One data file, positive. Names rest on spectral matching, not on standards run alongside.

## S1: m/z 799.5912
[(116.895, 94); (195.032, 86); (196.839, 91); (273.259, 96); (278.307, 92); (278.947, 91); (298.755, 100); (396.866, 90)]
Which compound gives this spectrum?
Unassigned. RT 5.5 min. Collision energy 21.

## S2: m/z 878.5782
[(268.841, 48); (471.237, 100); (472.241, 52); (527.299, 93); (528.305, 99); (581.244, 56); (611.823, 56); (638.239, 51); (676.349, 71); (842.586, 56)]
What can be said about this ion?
Unassigned. RT 5.6 min. Collision energy 21.

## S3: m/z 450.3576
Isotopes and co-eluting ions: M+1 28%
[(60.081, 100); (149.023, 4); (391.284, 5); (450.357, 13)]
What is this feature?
The ion is C27H48NO4+. (p = 0.97). RT 5.6 min. Collision energy 21.
Peaks:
  m/z 60.081 C3H10N+
  m/z 391.284 C24H39O4+
  m/z 450.357 C27H48NO4+ precursor

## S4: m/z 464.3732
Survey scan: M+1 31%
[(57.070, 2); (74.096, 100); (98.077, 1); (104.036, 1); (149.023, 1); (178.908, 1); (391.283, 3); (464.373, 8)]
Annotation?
Ion formula probably C28H50NO4+. (p = 0.78). RT 5.7 min. Collision energy 21.
Peaks:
  m/z 74.096 C4H12N+
  m/z 464.373 C28H50NO4+ precursor

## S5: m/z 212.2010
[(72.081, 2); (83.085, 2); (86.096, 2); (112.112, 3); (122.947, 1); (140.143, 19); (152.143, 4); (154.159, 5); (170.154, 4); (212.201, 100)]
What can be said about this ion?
The ion is C13H26NO+. (p = 0.99). RT 5.7 min. Collision energy 21.
Peaks:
  m/z 72.081 C4H10N+
  m/z 83.085 C6H11+
  m/z 86.096 C5H12N+
  m/z 112.112 C7H14N+
  m/z 140.143 C9H18N+
  m/z 152.143 C10H18N+
  m/z 154.159 C10H20N+
  m/z 170.154 C10H20NO+
  m/z 212.201 C13H26NO+ precursor

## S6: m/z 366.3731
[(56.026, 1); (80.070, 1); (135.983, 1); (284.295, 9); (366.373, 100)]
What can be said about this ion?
The ion is C24H48NO+. (p = 0.92). RT 5.7 min. Collision energy 21.
Peaks:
  m/z 284.295 C18H38NO+
  m/z 366.373 C24H48NO+ precursor

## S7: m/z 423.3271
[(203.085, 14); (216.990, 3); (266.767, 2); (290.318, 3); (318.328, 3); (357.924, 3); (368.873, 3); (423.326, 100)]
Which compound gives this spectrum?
Not annotated. RT 5.7 min. Collision energy 21.

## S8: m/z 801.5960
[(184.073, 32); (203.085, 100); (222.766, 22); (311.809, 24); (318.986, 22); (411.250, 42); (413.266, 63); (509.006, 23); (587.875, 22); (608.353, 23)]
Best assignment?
Unassigned. RT 5.8 min. Collision energy 21.

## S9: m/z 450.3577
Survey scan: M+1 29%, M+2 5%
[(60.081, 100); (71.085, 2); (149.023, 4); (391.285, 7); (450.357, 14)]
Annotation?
The ion is C27H48NO4+. (p = 0.97). RT 5.8 min. Collision energy 21.
Peaks:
  m/z 60.081 C3H10N+
  m/z 149.023 C8H5O3+
  m/z 391.285 C24H39O4+
  m/z 450.357 C27H48NO4+ precursor

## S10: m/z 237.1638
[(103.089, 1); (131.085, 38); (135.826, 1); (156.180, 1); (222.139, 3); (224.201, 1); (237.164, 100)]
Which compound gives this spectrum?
The ion is C18H21+. (p = 0.90). RT 5.8 min. Collision energy 21.
Peaks:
  m/z 131.085 C10H11+
  m/z 237.164 C18H21+ precursor

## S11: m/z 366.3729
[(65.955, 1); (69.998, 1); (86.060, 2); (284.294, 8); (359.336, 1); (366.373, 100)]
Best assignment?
The ion is C24H48NO+. (p = 0.90). RT 5.8 min. Collision energy 21.
Peaks:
  m/z 86.060 C4H8NO+
  m/z 284.294 C18H38NO+
  m/z 366.373 C24H48NO+ precursor
Possible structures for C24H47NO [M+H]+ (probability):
  N-cyclohexyloctadecanamide, CCCCCCCCCCCCCCCCCC(=O)NC1CCCCC1 (13%)
  something else (87%)

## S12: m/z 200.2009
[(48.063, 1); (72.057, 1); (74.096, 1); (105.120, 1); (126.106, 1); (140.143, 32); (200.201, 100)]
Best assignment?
C12H26NO+; most likely C12H25NO as [M+H]+. No structure assigned. (p = 0.96). RT 5.8 min. Collision energy 21.
Peaks:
  m/z 140.143 C9H18N+
  m/z 200.201 C12H26NO+ precursor

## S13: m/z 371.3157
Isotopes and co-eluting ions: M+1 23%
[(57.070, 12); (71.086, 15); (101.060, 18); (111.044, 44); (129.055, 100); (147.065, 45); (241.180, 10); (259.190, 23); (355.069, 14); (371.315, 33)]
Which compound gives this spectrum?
C22H42O4, seen as [M+H]+. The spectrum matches Di(2-ethylhexyl) adipate, CCCCC(CC)COC(=O)CCCCC(=O)OCC(CC)CCCC (MSI level 2). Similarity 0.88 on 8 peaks. RT 5.9 min. Collision energy 21.
Peaks:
  m/z 57.070 C4H9+
  m/z 71.086 C5H11+
  m/z 101.060 C5H9O2+
  m/z 111.044 C6H7O2+
  m/z 129.055 C6H9O3+
  m/z 147.065 C6H11O4+
  m/z 241.180 C14H25O3+
  m/z 259.190 C14H27O4+
  m/z 371.315 C22H43O4+ precursor

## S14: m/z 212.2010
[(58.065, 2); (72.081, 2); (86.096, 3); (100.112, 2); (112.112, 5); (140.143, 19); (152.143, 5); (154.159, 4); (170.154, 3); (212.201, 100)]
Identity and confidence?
The ion is C13H26NO+. (p = 0.99). RT 5.9 min. Collision energy 21.
Peaks:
  m/z 58.065 C3H8N+
  m/z 72.081 C4H10N+
  m/z 86.096 C5H12N+
  m/z 100.112 C6H14N+
  m/z 112.112 C7H14N+
  m/z 140.143 C9H18N+
  m/z 152.143 C10H18N+
  m/z 154.159 C10H20N+
  m/z 170.154 C10H20NO+
  m/z 212.201 C13H26NO+ precursor

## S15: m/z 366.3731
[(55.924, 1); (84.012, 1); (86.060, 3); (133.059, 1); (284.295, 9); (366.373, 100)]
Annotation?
The ion is C24H48NO+. (p = 0.91). RT 6.0 min. Collision energy 21.
Peaks:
  m/z 86.060 C4H8NO+
  m/z 284.295 C18H38NO+
  m/z 366.373 C24H48NO+ precursor
Possible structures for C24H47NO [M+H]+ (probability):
  N-cyclohexyloctadecanamide, CCCCCCCCCCCCCCCCCC(=O)NC1CCCCC1 (12%)
  something else (88%)

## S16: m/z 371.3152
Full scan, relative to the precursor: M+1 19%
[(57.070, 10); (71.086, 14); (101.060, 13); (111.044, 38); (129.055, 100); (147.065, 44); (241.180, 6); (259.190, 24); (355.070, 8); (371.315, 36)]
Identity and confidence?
Di(2-ethylhexyl) adipate, C22H42O4, [M+H]+, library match (level 2). SMILES CCCCC(CC)COC(=O)CCCCC(=O)OCC(CC)CCCC. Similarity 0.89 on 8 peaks. RT 6.0 min. Collision energy 21.
Peaks:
  m/z 57.070 C4H9+
  m/z 71.086 C5H11+
  m/z 101.060 C5H9O2+
  m/z 111.044 C6H7O2+
  m/z 129.055 C6H9O3+
  m/z 147.065 C6H11O4+
  m/z 241.180 C14H25O3+
  m/z 259.190 C14H27O4+
  m/z 371.315 C22H43O4+ precursor

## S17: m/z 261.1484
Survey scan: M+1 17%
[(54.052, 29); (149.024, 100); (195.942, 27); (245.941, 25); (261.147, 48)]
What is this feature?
The ion is C16H21O3+. (p = 0.92). RT 6.0 min. Collision energy 21.
Peaks:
  m/z 149.024 C8H5O3+
  m/z 261.147 C16H21O3+ precursor
Possible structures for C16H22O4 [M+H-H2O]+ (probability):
  Dibutyl phthalate, CCCCOC(=O)c1ccccc1C(=O)OCCCC (30%)
  something else (70%)

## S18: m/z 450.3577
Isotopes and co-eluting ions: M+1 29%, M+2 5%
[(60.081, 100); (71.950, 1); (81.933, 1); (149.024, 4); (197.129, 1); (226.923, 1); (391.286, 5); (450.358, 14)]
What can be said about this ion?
The ion is C27H48NO4+. (p = 0.97). RT 6.1 min. Collision energy 21.
Peaks:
  m/z 60.081 C3H10N+
  m/z 149.024 C8H5O3+
  m/z 450.358 C27H48NO4+ precursor

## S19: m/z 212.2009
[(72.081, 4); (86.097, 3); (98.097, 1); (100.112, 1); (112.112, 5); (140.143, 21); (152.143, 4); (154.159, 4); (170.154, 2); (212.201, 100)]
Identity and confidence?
The ion is C13H26NO+. (p = 0.99). RT 6.1 min. Collision energy 21.
Peaks:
  m/z 72.081 C4H10N+
  m/z 86.097 C5H12N+
  m/z 98.097 C6H12N+
  m/z 100.112 C6H14N+
  m/z 112.112 C7H14N+
  m/z 140.143 C9H18N+
  m/z 152.143 C10H18N+
  m/z 154.159 C10H20N+
  m/z 170.154 C10H20NO+
  m/z 212.201 C13H26NO+ precursor

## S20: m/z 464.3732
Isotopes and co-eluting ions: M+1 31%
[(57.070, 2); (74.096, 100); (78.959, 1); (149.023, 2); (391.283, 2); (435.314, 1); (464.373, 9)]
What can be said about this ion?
Ion formula probably C28H50NO4+. (p = 0.78). RT 6.1 min. Collision energy 21.
Peaks:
  m/z 74.096 C4H12N+
  m/z 464.373 C28H50NO4+ precursor

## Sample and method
Source: Homo sapiens; human cytomegalovirus
Acquired on: Thermo Orbitrap Exploris 240
Run details: strain: primary human foreskin fibroblasts (HFF); time: 72 hours post infection; treatment: HCMV infection with phosphonoacetic acid; material: cultured primary fibroblast cells; method: positive mode, reversed phase C18; dose: 100 ug/mL
Study: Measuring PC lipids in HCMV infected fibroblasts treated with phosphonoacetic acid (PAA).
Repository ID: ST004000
